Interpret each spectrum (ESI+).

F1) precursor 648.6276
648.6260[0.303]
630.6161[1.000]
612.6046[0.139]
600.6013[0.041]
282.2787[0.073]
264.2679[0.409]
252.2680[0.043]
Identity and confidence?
[M+H]+ of Cer 18:1;O2/24:1, C42H81NO3 (rule-based lipid annotation). Retention time: 507 s.
Peak formulas, by exact mass: 252.2680: C17H34N+; 264.2679: C18H34N+; 282.2787: C18H36NO+; 612.6046: C42H78NO+ loss of 2 H2O; 630.6161: C42H80NO2+ loss of H2O; 648.6260: precursor

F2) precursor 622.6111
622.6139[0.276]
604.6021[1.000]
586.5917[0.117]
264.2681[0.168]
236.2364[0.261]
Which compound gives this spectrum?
The ion is C40H80NO3+. Likely class: Sphingolipids. Estimated probability 1.00. Retention time: 510 s.
Peak formulas, by exact mass: 236.2364: C16H30N+; 264.2681: C18H34N+; 586.5917: C40H76NO+ loss of 2 H2O; 604.6021: C40H78NO2+ loss of H2O; 622.6139: precursor

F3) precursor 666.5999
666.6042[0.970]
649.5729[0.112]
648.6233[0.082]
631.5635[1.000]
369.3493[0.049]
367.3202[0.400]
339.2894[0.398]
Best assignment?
Level 3: DG 18:1_20:1 | C41H76O5 | [M+NH4]+. Double-bond positions are not determined. Retention time: 510 s.
Peak formulas, by exact mass: 339.2894: C21H39O3+; 367.3202: C23H43O3+; 631.5635: C41H75O4+ loss of H2O + NH3; 666.6042: precursor

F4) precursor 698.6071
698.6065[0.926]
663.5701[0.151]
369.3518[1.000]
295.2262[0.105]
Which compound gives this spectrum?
Likely formula C45H76O4 ([M+NH4]+, ion C45H80NO4+). Likely class: Steroids and steroid derivatives. Estimated probability 0.99. Retention time: 510 s.
Peak formulas, by exact mass: 295.2262: C18H31O3+; 369.3518: C27H45+; 663.5701: C45H75O3+ loss of H2O + NH3; 698.6065: precursor

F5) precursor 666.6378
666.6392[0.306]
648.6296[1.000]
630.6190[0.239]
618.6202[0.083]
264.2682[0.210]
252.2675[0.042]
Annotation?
[M+H]+ of Cer 42:1;O3, C42H83NO4. Estimated probability 0.99. Retention time: 519 s.
Peak formulas, by exact mass: 252.2675: C17H34N+; 264.2682: C18H34N+; 618.6202: C41H80NO2+ loss of CH4O2; 630.6190: C42H80NO2+ loss of 2 H2O; 648.6296: C42H82NO3+ loss of H2O; 666.6392: precursor

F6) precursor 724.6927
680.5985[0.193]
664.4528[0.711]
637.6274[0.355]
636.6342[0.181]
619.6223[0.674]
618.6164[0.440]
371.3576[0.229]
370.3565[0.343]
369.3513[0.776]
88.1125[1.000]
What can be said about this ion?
Formula only (level 4): ion C49H90NO2+; adduct uncertain. Retention time: 521 s.
Peak formulas, by exact mass: 88.1125: C5H14N+; 369.3513: C27H45+; 618.6164: C41H80NO2+ loss of C8H10; 637.6274: C45H81O+ loss of C4H9NO

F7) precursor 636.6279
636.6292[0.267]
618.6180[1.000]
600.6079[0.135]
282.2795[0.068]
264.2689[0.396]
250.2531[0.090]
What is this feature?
[M+H]+ of Cer 18:1;O2/23:0, C41H81NO3 (rule-based lipid annotation). Retention time: 521 s.
Peak formulas, by exact mass: 250.2531: C17H32N+; 264.2689: C18H34N+; 282.2795: C18H36NO+; 600.6079: C41H78NO+ loss of 2 H2O; 618.6180: C41H80NO2+ loss of H2O; 636.6292: precursor

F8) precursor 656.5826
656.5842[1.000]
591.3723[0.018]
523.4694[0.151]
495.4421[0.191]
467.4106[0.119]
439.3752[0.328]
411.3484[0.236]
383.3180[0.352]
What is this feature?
Lipid: TG 36:0 (C39H74O6, [M+NH4]+). Only the total of carbons and double bonds is known. Retention time: 522 s.
Peak formulas, by exact mass: 383.3180: C23H43O4+; 411.3484: C25H47O4+; 467.4106: C29H55O4+ loss of C10H23NO2; 495.4421: C31H59O4+ loss of C8H19NO2; 523.4694: C33H63O4+ loss of C6H15NO2; 656.5842: precursor

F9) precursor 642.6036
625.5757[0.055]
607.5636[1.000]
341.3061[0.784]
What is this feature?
DG 18:0_18:0, C39H76O5, [M+NH4]+; diacylglycerol by its class-specific fragments. Retention time: 527 s.
Peak formulas, by exact mass: 341.3061: C21H41O3+; 607.5636: C39H75O4+ loss of H2O + NH3; 625.5757: C39H77O5+ loss of NH3

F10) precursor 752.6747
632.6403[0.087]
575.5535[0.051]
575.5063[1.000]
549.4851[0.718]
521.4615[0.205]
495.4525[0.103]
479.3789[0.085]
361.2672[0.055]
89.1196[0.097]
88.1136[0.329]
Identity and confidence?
No confident match or formula. Retention time: 528 s.

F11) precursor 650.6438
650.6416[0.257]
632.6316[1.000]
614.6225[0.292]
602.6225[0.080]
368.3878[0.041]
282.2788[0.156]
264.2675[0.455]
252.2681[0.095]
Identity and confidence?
Cer 18:1;O2/24:0, C42H83NO3, [M+H]+; ceramide by its class-specific fragments. Retention time: 533 s.
Peak formulas, by exact mass: 252.2681: C17H34N+; 264.2675: C18H34N+; 282.2788: C18H36NO+; 368.3878: C24H50NO+; 602.6225: C41H80NO+ loss of CH4O2; 614.6225: C42H80NO+ loss of 2 H2O; 632.6316: C42H82NO2+ loss of H2O; 650.6416: precursor

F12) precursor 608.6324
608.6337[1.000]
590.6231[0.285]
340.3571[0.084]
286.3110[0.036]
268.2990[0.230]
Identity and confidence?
Likely formula C40H81NO2 ([M+H]+, ion C40H82NO2+). Likely class: Fatty Acyls. Estimated probability 1.00. Retention time: 535 s.
Peak formulas, by exact mass: 268.2990: C18H38N+; 286.3110: C18H40NO+; 340.3571: C22H46NO+; 590.6231: C40H80NO+ loss of H2O; 608.6337: precursor
Candidates for C40H81NO2 [M+H]+, with the chance of each: N-[(2S,3R)-3-hydroxyoctadecan-2-yl]docosanamide, CCCCCCCCCCCCCCCCCCCCCC(=O)NC(C)C(O)CCCCCCCCCCCCCCC: 30%; CCCCCCCCCCCCCCCCCCCCCC(=O)NC(CO)CCCCCCCCCCCCCCCC (in silico): 5%; none of these: 65%

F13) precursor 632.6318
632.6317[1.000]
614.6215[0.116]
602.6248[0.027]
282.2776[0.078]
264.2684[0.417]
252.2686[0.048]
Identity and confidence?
The ion is C42H82NO2+. Likely class: Sphingolipids. Estimated probability 1.00. Retention time: 535 s.
Peak formulas, by exact mass: 252.2686: C17H34N+; 264.2684: C18H34N+; 602.6248: C41H80NO+ loss of CH2O; 614.6215: C42H80NO+ loss of H2O

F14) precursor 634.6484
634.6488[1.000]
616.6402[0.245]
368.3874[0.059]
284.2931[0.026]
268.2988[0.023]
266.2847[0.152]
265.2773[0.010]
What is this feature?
The ion is C42H84NO2+. Estimated probability 1.00. Retention time: 537 s.
Peak formulas, by exact mass: 266.2847: C18H36N+; 268.2988: C18H38N+; 368.3874: C24H50NO+; 616.6402: C42H82NO+ loss of H2O; 634.6488: precursor

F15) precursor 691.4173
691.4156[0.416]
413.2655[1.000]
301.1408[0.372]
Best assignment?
The ion is C40H60NaO8+. Estimated probability 0.94. Retention time: 538 s.
Peak formulas, by exact mass: 301.1408: C16H22NaO4+; 413.2655: C24H38NaO4+; 691.4156: precursor

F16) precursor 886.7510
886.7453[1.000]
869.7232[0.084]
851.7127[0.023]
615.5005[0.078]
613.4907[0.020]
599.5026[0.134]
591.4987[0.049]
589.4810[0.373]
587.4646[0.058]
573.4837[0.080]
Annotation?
Best ion formula, uncertain: C55H100NO7+. Retention time: 541 s.
Peak formulas, by exact mass: 587.4646: C37H63O5+; 589.4810: C37H65O5+; 591.4987: C37H67O5+; 599.5026: C39H67O4+; 615.5005: C39H67O5+; 851.7127: C55H95O6+ loss of H2O + NH3; 869.7232: C55H97O7+ loss of NH3; 886.7453: precursor

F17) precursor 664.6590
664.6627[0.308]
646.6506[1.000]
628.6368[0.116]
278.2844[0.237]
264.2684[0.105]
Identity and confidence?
Likely formula C43H85NO3 ([M+H]+, ion C43H86NO3+). Likely class: Sphingolipids. Estimated probability 0.99. Retention time: 542 s.
Peak formulas, by exact mass: 264.2684: C18H34N+; 278.2844: C19H36N+; 628.6368: C43H82NO+ loss of 2 H2O; 646.6506: C43H84NO2+ loss of H2O; 664.6627: precursor

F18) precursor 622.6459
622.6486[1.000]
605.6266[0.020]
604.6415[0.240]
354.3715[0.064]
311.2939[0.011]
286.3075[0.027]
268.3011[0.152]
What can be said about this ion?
Likely formula C41H83NO2 ([M+H]+, ion C41H84NO2+). Likely class: Fatty Acyls. Estimated probability 0.98. Retention time: 547 s.
Peak formulas, by exact mass: 268.3011: C18H38N+; 311.2939: C20H39O2+; 354.3715: C23H48NO+; 604.6415: C41H82NO+ loss of H2O; 605.6266: C41H81O2+ loss of NH3; 622.6486: precursor
Candidates for C41H83NO2 [M+H]+, with the chance of each: CCCCCCCCCCCCCCCCCCCCCCC(=O)NC(C)C(O)CCCCCCCCCCCCCCC (in silico): 19%; none of these: 81%

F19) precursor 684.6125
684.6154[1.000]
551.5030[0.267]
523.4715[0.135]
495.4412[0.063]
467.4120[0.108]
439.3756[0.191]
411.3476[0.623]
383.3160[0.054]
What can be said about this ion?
Level 3: TG 38:0 | C41H78O6 | [M+NH4]+. Retention time: 547 s.
Peak formulas, by exact mass: 383.3160: C23H43O4+; 411.3476: C25H47O4+; 467.4120: C29H55O4+; 495.4412: C31H59O4+ loss of C10H23NO2; 523.4715: C33H63O4+ loss of C8H19NO2; 551.5030: C35H67O4+ loss of C6H15NO2; 684.6154: precursor

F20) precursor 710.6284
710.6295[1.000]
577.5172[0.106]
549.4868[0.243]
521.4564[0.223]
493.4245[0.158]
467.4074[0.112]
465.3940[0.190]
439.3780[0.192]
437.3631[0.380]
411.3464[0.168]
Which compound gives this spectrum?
triacylglycerol; TG 40:1; C43H80O6; [M+NH4]+. Retention time: 548 s.
Peak formulas, by exact mass: 411.3464: C25H47O4+; 437.3631: C27H49O4+; 439.3780: C27H51O4+; 465.3940: C29H53O4+; 467.4074: C29H55O4+; 493.4245: C31H57O4+; 521.4564: C33H61O4+ loss of C10H23NO2; 549.4868: C35H65O4+ loss of C8H19NO2; 577.5172: C37H69O4+ loss of C6H15NO2; 710.6295: precursor

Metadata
Organism or sample type: Homo sapiens
Study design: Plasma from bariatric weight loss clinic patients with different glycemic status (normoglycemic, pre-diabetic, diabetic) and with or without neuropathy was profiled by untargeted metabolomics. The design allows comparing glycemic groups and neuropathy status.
Material: plasma
Clinical group: normoglycemic
Method: reversed-phase LC-MS positive mode QTOF
Neuropathy: absent
Study: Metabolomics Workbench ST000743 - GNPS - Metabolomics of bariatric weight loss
